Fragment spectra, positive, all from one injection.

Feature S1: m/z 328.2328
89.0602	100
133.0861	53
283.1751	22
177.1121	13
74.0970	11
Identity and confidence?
Ion C14H34NO7+, likely [M+NH4]+ of C14H30O7; structure open. Estimated probability 0.93. RT = 130 s.
Candidates for C14H30O7 [M+NH4]+, with the chance of each: CCOCCOCCOCCOCCOCCOCCO 48% | CCC(O)COCCOCCOCCOCCOCCO 3% | none of these 49%
Assigned peaks: 89.0602: C4H9O2+ | 133.0861: C6H13O3+ | 177.1121: C8H17O4+ | 283.1751: C12H27O7+ (loss of C2H7N)

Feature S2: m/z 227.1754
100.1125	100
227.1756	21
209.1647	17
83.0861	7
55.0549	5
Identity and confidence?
Composition C12H23N2O2+; not identified further. Estimated probability 1.00. RT = 131 s.
Assigned peaks: 55.0549: C4H7+ | 83.0861: C6H11+ | 100.1125: C6H14N+ | 209.1647: C12H21N2O+ (loss of H2O) | 227.1756: C12H23N2O2+ precursor

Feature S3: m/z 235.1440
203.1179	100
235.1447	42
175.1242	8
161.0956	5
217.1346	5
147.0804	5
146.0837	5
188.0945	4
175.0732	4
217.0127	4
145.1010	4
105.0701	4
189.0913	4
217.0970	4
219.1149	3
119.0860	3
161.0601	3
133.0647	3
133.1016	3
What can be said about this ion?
Composition C13H19N2O2+; not identified further. Estimated probability 0.96. RT = 132 s.
Assigned peaks: 145.1010: C11H13+ (loss of C2H6N2O2) | 147.0804: C10H11O+ (loss of C3H8N2O) | 161.0956: C11H13O+ (loss of C2H6N2O) | 175.1242: C11H15N2+ (loss of C2H4O2) | 203.1179: C12H15N2O+ (loss of CH4O) | 217.1346: C13H17N2O+ (loss of H2O) | 235.1447: C13H19N2O2+ precursor

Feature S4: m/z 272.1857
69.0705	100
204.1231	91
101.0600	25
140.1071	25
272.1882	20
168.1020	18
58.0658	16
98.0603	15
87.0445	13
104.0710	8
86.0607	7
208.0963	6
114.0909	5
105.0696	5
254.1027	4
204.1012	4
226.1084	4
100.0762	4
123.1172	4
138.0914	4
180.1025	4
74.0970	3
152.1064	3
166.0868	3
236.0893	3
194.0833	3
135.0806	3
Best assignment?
Best ion formula, uncertain: C14H26NO4+. Estimated probability 0.84. RT = 133 s.
Assigned peaks: 58.0658: C3H8N+ | 69.0705: C5H9+ | 86.0607: C4H8NO+ | 87.0445: C4H7O2+ | 98.0603: C5H8NO+ | 100.0762: C5H10NO+ | 101.0600: C5H9O2+ | 104.0710: C4H10NO2+ | 105.0696: C8H9+ | 114.0909: C6H12NO+ | 123.1172: C9H15+ | 138.0914: C8H12NO+ | 140.1071: C8H14NO+ | 168.1020: C9H14NO2+ | 204.1231: C9H18NO4+ (loss of C5H8) | 272.1882: C14H26NO4+ precursor

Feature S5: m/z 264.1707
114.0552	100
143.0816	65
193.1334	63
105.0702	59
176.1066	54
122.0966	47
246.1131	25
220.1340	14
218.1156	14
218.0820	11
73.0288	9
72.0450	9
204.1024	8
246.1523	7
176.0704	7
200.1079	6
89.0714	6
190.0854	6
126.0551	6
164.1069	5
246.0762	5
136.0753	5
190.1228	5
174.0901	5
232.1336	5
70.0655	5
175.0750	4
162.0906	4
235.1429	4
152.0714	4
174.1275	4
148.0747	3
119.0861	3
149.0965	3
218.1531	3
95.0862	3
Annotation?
Ion C14H22N3O2+, likely [M+H]+ of C14H21N3O2; structure open. Class: Carboxylic acids and derivatives. Estimated probability 0.95. RT = 134 s.
Assigned peaks: 70.0655: C4H8N+ | 72.0450: C3H6NO+ | 73.0288: C3H5O2+ | 89.0714: C3H9N2O+ | 105.0702: C8H9+ | 114.0552: C5H8NO2+ | 122.0966: C8H12N+ | 126.0551: C6H8NO2+ | 136.0753: C8H10NO+ | 143.0816: C6H11N2O2+ | 164.1069: C10H14NO+ | 176.0704: C10H10NO2+ (loss of C4H12N2) | 176.1066: C11H14NO+ (loss of C3H8N2O) | 190.1228: C12H16NO+ (loss of C2H6N2O) | 193.1334: C11H17N2O+ (loss of C3H5NO) | 200.1079: C13H14NO+ (loss of CH8N2O) | 204.1024: C12H14NO2+ (loss of C2H8N2) | 220.1340: C13H18NO2+ (loss of CH4N2)

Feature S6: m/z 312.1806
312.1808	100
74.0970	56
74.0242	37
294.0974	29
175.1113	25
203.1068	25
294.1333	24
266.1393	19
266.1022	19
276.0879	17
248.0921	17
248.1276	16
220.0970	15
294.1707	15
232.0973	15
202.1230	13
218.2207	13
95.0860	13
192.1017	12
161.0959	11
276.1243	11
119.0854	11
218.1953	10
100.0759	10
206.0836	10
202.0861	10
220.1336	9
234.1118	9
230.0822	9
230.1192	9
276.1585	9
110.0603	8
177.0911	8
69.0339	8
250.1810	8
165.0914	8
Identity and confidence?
Composition C16H26NO5+; not identified further. Estimated probability 0.90. RT = 136 s.
Assigned peaks: 69.0339: C4H5O+ | 74.0242: C2H4NO2+ | 74.0970: C4H12N+ | 95.0860: C7H11+ | 100.0759: C5H10NO+ | 110.0603: C6H8NO+ | 119.0854: C9H11+ | 161.0959: C11H13O+ | 165.0914: C10H13O2+ | 175.1113: C12H15O+ | 177.0911: C11H13O2+ | 192.1017: C11H14NO2+ | 202.1230: C13H16NO+ | 203.1068: C13H15O2+ | 220.1336: C13H18NO2+ (loss of C3H8O3) | 230.1192: C14H16NO2+ (loss of C2H10O3) | 232.0973: C13H14NO3+ (loss of C3H12O2) | 250.1810: C15H24NO2+ (loss of CH2O3) | 266.1393: C14H20NO4+ (loss of C2H6O) | 294.1707: C16H24NO4+ (loss of H2O) | 312.1808: C16H26NO5+ precursor

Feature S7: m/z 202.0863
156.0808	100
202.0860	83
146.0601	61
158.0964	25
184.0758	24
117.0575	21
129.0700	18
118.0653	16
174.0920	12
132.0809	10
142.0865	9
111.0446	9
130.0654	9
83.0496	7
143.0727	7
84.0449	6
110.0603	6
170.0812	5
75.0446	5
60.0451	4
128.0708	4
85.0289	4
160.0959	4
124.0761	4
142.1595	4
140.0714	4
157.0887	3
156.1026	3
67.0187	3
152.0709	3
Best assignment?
Composition C12H12NO2+; not identified further. Estimated probability 1.00. RT = 138 s.
Assigned peaks: 60.0451: C2H6NO+ | 75.0446: C3H7O2+ | 83.0496: C5H7O+ | 84.0449: C4H6NO+ | 85.0289: C4H5O2+ | 110.0603: C6H8NO+ (loss of C6H4O) | 111.0446: C6H7O2+ (loss of C6H5N) | 117.0575: C8H7N+• | 118.0653: C8H8N+ (loss of C4H4O2) | 129.0700: C10H9+ (loss of C2H3NO2) | 130.0654: C9H8N+ (loss of C3H4O2) | 132.0809: C9H10N+ (loss of C3H2O2) | 146.0601: C9H8NO+ (loss of C3H4O) | 156.0808: C11H10N+ (loss of CH2O2) | 158.0964: C11H12N+ (loss of CO2) | 174.0920: C11H12NO+ (loss of CO) | 184.0758: C12H10NO+ (loss of H2O) | 202.0860: C12H12NO2+ precursor

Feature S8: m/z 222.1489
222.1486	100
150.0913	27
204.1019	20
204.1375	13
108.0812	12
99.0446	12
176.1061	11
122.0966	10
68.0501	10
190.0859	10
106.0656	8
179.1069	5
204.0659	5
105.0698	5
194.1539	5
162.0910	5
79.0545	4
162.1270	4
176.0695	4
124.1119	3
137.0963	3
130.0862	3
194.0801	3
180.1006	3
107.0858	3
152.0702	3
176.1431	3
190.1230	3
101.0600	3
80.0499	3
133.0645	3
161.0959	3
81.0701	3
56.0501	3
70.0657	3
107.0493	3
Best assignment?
Composition C13H20NO2+; not identified further. Estimated probability 1.00. RT = 139 s.
Assigned peaks: 56.0501: C3H6N+ | 68.0501: C4H6N+ | 70.0657: C4H8N+ | 79.0545: C6H7+ | 80.0499: C5H6N+ | 81.0701: C6H9+ | 99.0446: C5H7O2+ | 101.0600: C5H9O2+ | 105.0698: C8H9+ | 106.0656: C7H8N+ | 107.0493: C7H7O+ | 107.0858: C8H11+ | 108.0812: C7H10N+ | 122.0966: C8H12N+ | 124.1119: C8H14N+ (loss of C5H6O2) | 130.0862: C6H12NO2+ (loss of C7H8) | 133.0645: C9H9O+ (loss of C4H11NO) | 137.0963: C9H13O+ (loss of C4H7NO) | 150.0913: C9H12NO+ (loss of C4H8O) | 152.0702: C8H10NO2+ (loss of C5H10) | 161.0959: C11H13O+ (loss of C2H7NO) | 162.0910: C10H12NO+ (loss of C3H8O) | 176.1431: C12H18N+ (loss of CH2O2) | 179.1069: C11H15O2+ (loss of C2H5N) | 190.1230: C12H16NO+ (loss of CH4O) | 194.1539: C12H20NO+ (loss of CO) | 222.1486: C13H20NO2+ precursor

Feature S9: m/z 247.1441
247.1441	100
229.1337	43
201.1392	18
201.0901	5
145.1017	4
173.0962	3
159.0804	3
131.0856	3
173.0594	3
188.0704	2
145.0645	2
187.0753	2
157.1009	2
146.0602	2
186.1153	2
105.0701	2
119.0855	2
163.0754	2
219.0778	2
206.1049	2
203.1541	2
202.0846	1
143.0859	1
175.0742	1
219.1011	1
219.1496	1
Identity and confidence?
Composition C14H19N2O2+; not identified further. Estimated probability 0.98. RT = 140 s.
Assigned peaks: 131.0856: C10H11+ | 145.0645: C10H9O+ | 145.1017: C11H13+ | 146.0602: C9H8NO+ | 157.1009: C12H13+ (loss of C2H6N2O2) | 159.0804: C11H11O+ (loss of C3H8N2O) | 173.0594: C11H9O2+ (loss of C3H10N2) | 173.0962: C12H13O+ (loss of C2H6N2O) | 187.0753: C12H11O2+ (loss of C2H8N2) | 188.0704: C11H10NO2+ (loss of C3H9N) | 201.1392: C13H17N2+ (loss of CH2O2) | 229.1337: C14H17N2O+ (loss of H2O) | 247.1441: C14H19N2O2+ precursor

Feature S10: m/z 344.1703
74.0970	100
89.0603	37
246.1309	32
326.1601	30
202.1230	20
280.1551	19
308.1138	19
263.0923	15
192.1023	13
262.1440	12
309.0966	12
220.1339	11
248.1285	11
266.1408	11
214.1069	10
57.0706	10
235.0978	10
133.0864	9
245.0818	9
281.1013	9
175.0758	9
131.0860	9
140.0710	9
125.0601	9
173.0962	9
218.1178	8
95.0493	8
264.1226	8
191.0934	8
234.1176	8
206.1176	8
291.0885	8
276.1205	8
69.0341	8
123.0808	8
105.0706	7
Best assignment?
Ion C16H26NO7+, likely [M+H]+ of C16H25NO7; structure open. Estimated probability 0.90. RT = 143 s.
Assigned peaks: 57.0706: C4H9+ | 69.0341: C4H5O+ | 74.0970: C4H12N+ | 89.0603: C4H9O2+ | 95.0493: C6H7O+ | 105.0706: C8H9+ | 123.0808: C8H11O+ | 125.0601: C7H9O2+ | 131.0860: C10H11+ | 133.0864: C6H13O3+ | 140.0710: C7H10NO2+ | 173.0962: C12H13O+ | 175.0758: C11H11O2+ | 192.1023: C11H14NO2+ | 202.1230: C13H16NO+ | 206.1176: C12H16NO2+ | 218.1178: C13H16NO2+ | 220.1339: C13H18NO2+ | 235.0978: C13H15O4+ | 245.0818: C14H13O4+ (loss of C2H13NO3) | 248.1285: C14H18NO3+ (loss of C2H8O4) | 262.1440: C15H20NO3+ (loss of CH6O4) | 263.0923: C14H15O5+ (loss of C2H11NO2) | 280.1551: C15H22NO4+ (loss of CH2O2 + H2O) | 326.1601: C16H24NO6+ (loss of H2O)

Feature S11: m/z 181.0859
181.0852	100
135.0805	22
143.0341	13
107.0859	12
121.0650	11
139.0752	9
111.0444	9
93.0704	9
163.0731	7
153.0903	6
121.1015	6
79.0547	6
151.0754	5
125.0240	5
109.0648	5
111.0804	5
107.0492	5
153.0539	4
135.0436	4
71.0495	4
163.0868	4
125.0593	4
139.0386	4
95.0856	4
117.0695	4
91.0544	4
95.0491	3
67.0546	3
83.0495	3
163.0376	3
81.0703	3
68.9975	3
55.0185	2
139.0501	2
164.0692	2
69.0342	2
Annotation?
Composition C10H13O3+; not identified further. Estimated probability 1.00. RT = 143 s.
Assigned peaks: 55.0185: C3H3O+ | 67.0546: C5H7+ | 68.9975: C3HO2+ | 69.0342: C4H5O+ | 71.0495: C4H7O+ | 79.0547: C6H7+ | 81.0703: C6H9+ | 83.0495: C5H7O+ (loss of C5H6O2) | 91.0544: C7H7+ (loss of C3H6O3) | 93.0704: C7H9+ (loss of C3H4O3) | 95.0491: C6H7O+ (loss of C4H6O2) | 95.0856: C7H11+ (loss of C3H2O3) | 107.0492: C7H7O+ (loss of C3H6O2) | 107.0859: C8H11+ (loss of C2H2O3) | 109.0648: C7H9O+ (loss of C3H4O2) | 111.0444: C6H7O2+ (loss of C4H6O) | 111.0804: C7H11O+ (loss of C3H2O2) | 117.0695: C9H9+ (loss of CH2O2 + H2O) | 121.0650: C8H9O+ (loss of C2H4O2) | 125.0240: C6H5O3+ (loss of C4H8) | 125.0593: C7H9O2+ (loss of C3H4O) | 135.0436: C8H7O2+ (loss of C2H6O) | 135.0805: C9H11O+ (loss of CH2O2) | 139.0386: C7H7O3+ (loss of C3H6) | 139.0752: C8H11O2+ (loss of C2H2O) | 151.0754: C9H11O2+ (loss of CH2O) | 181.0852: C10H13O3+ precursor

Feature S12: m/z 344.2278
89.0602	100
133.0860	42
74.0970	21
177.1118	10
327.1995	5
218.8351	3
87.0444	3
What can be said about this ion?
Composition C14H34NO8+; not identified further. Estimated probability 1.00. RT = 147 s.
Assigned peaks: 89.0602: C4H9O2+ | 133.0860: C6H13O3+ | 177.1118: C8H17O4+

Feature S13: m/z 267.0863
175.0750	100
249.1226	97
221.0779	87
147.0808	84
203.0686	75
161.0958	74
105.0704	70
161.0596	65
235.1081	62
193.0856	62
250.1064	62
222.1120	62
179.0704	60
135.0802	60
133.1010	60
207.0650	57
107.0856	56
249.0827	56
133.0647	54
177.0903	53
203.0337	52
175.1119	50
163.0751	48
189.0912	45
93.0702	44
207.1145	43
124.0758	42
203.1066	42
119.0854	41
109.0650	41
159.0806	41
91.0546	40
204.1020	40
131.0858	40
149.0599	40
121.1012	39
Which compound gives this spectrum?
Composition C13H15O6+; not identified further. Estimated probability 0.99. RT = 148 s.
Assigned peaks: 91.0546: C7H7+ | 93.0702: C7H9+ | 105.0704: C8H9+ | 107.0856: C8H11+ | 109.0650: C7H9O+ | 119.0854: C9H11+ | 121.1012: C9H13+ | 131.0858: C10H11+ | 133.0647: C9H9O+ | 133.1010: C10H13+ | 135.0802: C9H11O+ | 147.0808: C10H11O+ | 149.0599: C9H9O2+ | 159.0806: C11H11O+ | 161.0596: C10H9O2+ | 161.0958: C11H13O+ | 163.0751: C10H11O2+ | 175.0750: C11H11O2+ (loss of C2H4O4) | 179.0704: C10H11O3+ (loss of C3H4O3) | 189.0912: C12H13O2+ (loss of CH2O4) | 193.0856: C11H13O3+ (loss of C2H2O3) | 203.0337: C11H7O4+ (loss of C2H8O2) | 207.0650: C11H11O4+ (loss of C2H4O2)

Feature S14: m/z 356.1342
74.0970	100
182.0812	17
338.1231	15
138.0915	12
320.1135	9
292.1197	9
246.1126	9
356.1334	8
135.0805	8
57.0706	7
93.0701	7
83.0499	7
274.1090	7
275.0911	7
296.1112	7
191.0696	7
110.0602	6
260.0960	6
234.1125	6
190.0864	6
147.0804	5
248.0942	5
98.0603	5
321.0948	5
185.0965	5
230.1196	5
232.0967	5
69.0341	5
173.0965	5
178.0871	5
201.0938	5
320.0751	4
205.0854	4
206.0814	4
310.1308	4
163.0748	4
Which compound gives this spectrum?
Ion C16H22NO8+, likely [M+H]+ of C16H21NO8; structure open. Estimated probability 0.79. RT = 149 s.
Assigned peaks: 57.0706: C4H9+ | 69.0341: C4H5O+ | 74.0970: C4H12N+ | 83.0499: C5H7O+ | 93.0701: C7H9+ | 98.0603: C5H8NO+ | 110.0602: C6H8NO+ | 135.0805: C9H11O+ | 138.0915: C8H12NO+ | 147.0804: C10H11O+ | 173.0965: C12H13O+ | 178.0871: C10H12NO2+ | 182.0812: C9H12NO3+ | 185.0965: C13H13O+ | 190.0864: C11H12NO2+ | 206.0814: C11H12NO3+ | 232.0967: C13H14NO3+ | 234.1125: C13H16NO3+ | 246.1126: C14H16NO3+ | 274.1090: C15H16NO4+ (loss of CH6O4) | 292.1197: C15H18NO5+ (loss of CH2O2 + H2O) | 320.1135: C16H18NO6+ (loss of 2 H2O) | 356.1334: C16H22NO8+ precursor

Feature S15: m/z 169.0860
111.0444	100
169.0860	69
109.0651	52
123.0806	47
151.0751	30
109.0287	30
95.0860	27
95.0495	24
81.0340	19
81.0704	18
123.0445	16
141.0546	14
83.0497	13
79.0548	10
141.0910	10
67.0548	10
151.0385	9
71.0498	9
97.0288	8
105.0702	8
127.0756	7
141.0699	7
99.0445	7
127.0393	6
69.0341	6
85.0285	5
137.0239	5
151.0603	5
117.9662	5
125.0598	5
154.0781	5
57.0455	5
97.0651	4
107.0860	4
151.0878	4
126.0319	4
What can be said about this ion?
Ion C9H13O3+, likely [M+H]+ of C9H12O3; structure open. Estimated probability 0.82. RT = 152 s.
Assigned peaks: 67.0548: C5H7+ | 69.0341: C4H5O+ | 71.0498: C4H7O+ (loss of C5H6O2) | 79.0548: C6H7+ (loss of C3H6O3) | 81.0340: C5H5O+ (loss of C4H8O2) | 81.0704: C6H9+ (loss of C3H4O3) | 83.0497: C5H7O+ (loss of C4H6O2) | 85.0285: C4H5O2+ (loss of C5H8O) | 95.0495: C6H7O+ (loss of C3H6O2) | 95.0860: C7H11+ (loss of C2H2O3) | 97.0288: C5H5O2+ (loss of C4H8O) | 97.0651: C6H9O+ (loss of C3H4O2) | 99.0445: C5H7O2+ (loss of C4H6O) | 105.0702: C8H9+ (loss of CH2O2 + H2O) | 107.0860: C8H11+ (loss of CH2O3) | 109.0287: C6H5O2+ (loss of C3H8O) | 109.0651: C7H9O+ (loss of C2H4O2) | 111.0444: C6H7O2+ (loss of C3H6O) | 123.0445: C7H7O2+ (loss of C2H6O) | 123.0806: C8H11O+ (loss of CH2O2) | 125.0598: C7H9O2+ (loss of C2H4O) | 127.0393: C6H7O3+ (loss of C3H6) | 127.0756: C7H11O2+ (loss of C2H2O) | 141.0546: C7H9O3+ (loss of C2H4) | 141.0910: C8H13O2+ (loss of CO) | 151.0751: C9H11O2+ (loss of H2O) | 169.0860: C9H13O3+ precursor

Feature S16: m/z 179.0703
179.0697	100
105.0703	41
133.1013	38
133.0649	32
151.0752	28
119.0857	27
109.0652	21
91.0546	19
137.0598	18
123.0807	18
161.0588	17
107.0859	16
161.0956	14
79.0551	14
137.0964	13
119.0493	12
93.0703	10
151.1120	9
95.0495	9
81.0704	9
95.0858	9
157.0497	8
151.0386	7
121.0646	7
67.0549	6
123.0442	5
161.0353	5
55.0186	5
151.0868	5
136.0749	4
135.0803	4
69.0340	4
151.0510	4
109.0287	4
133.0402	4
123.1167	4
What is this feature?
Composition C10H11O3+; not identified further. Estimated probability 1.00. Possibly an in-source product of S13. RT = 152 s.
Assigned peaks: 55.0186: C3H3O+ | 67.0549: C5H7+ | 69.0340: C4H5O+ | 79.0551: C6H7+ | 81.0704: C6H9+ (loss of C4H2O3) | 91.0546: C7H7+ (loss of C3H4O3) | 93.0703: C7H9+ (loss of C3H2O3) | 95.0495: C6H7O+ (loss of C4H4O2) | 95.0858: C7H11+ (loss of C3O3) | 105.0703: C8H9+ (loss of C2H2O3) | 107.0859: C8H11+ (loss of C2O3) | 109.0287: C6H5O2+ (loss of C4H6O) | 109.0652: C7H9O+ (loss of C3H2O2) | 119.0493: C8H7O+ (loss of C2H4O2) | 121.0646: C8H9O+ (loss of C2H2O2) | 123.0442: C7H7O2+ (loss of C3H4O) | 123.0807: C8H11O+ (loss of C2O2) | 133.0649: C9H9O+ (loss of CH2O2) | 135.0803: C9H11O+ (loss of CO2) | 137.0598: C8H9O2+ (loss of C2H2O) | 151.0386: C8H7O3+ (loss of C2H4) | 151.0752: C9H11O2+ (loss of CO) | 179.0697: C10H11O3+ precursor

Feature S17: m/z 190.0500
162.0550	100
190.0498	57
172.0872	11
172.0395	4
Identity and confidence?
Ion C10H8NO3+, likely [M+H]+ of C10H7NO3; structure open. Estimated probability 0.99. RT = 154 s.
Candidates for C10H7NO3 [M+H]+, with the chance of each: Kynurenic acid, O=C(O)c1cc(=O)c2ccccc2[nH]1 36% | 8-hydroxy-2-quinolinecarboxylic acid, O=C(O)c1ccc2cccc(O)c2n1 5% | none of these 59%
Assigned peaks: 162.0550: C9H8NO2+ (loss of CO) | 190.0498: C10H8NO3+ precursor

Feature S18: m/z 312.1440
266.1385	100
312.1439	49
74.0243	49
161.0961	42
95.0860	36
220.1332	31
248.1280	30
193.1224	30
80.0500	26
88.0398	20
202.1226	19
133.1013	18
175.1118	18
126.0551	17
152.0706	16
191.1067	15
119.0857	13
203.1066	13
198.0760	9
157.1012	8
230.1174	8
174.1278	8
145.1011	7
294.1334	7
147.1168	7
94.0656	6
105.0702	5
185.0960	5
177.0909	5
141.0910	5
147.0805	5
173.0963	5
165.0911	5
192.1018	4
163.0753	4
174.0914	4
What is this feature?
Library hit: 3-Pyrrolidineacetic acid, 2-carboxy-4-[(1Z,3E,5R)-5-carboxy-1-methyl-1,3-hexadien-1-yl]-, (2S,3S,4S)-; C15H21NO6; [M+H]+; CC(=CC=CC(C)C(=O)O)C1CNC(C(=O)O)C1CC(=O)O. Isomers are not excluded. RT = 156 s.
Assigned peaks: 74.0243: C2H4NO2+ | 80.0500: C5H6N+ | 88.0398: C3H6NO2+ | 94.0656: C6H8N+ | 95.0860: C7H11+ | 105.0702: C8H9+ | 119.0857: C9H11+ | 126.0551: C6H8NO2+ | 133.1013: C10H13+ | 141.0910: C8H13O2+ | 145.1011: C11H13+ | 147.0805: C10H11O+ | 147.1168: C11H15+ | 152.0706: C8H10NO2+ | 157.1012: C12H13+ | 161.0961: C11H13O+ | 163.0753: C10H11O2+ | 165.0911: C10H13O2+ | 173.0963: C12H13O+ | 174.1278: C12H16N+ | 175.1118: C12H15O+ | 177.0909: C11H13O2+ | 185.0960: C13H13O+ | 191.1067: C12H15O2+ | 192.1018: C11H14NO2+ | 193.1224: C12H17O2+ | 198.0760: C9H12NO4+ | 202.1226: C13H16NO+ | 203.1066: C13H15O2+ | 220.1332: C13H18NO2+ (loss of C2H4O4) | 230.1174: C14H16NO2+ (loss of CH6O4) | 248.1280: C14H18NO3+ (loss of CH2O2 + H2O) | 312.1439: C15H22NO6+ precursor

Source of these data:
Source given for the study: environmental samples
Acquired on: Q Exactive HF
Preparation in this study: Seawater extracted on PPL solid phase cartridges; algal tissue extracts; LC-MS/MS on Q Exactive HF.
Run details: water position: Mid_water; material: seawater dissolved organic matter; extract: PPL solid phase extraction; setting: kelp forest site 2
Dataset: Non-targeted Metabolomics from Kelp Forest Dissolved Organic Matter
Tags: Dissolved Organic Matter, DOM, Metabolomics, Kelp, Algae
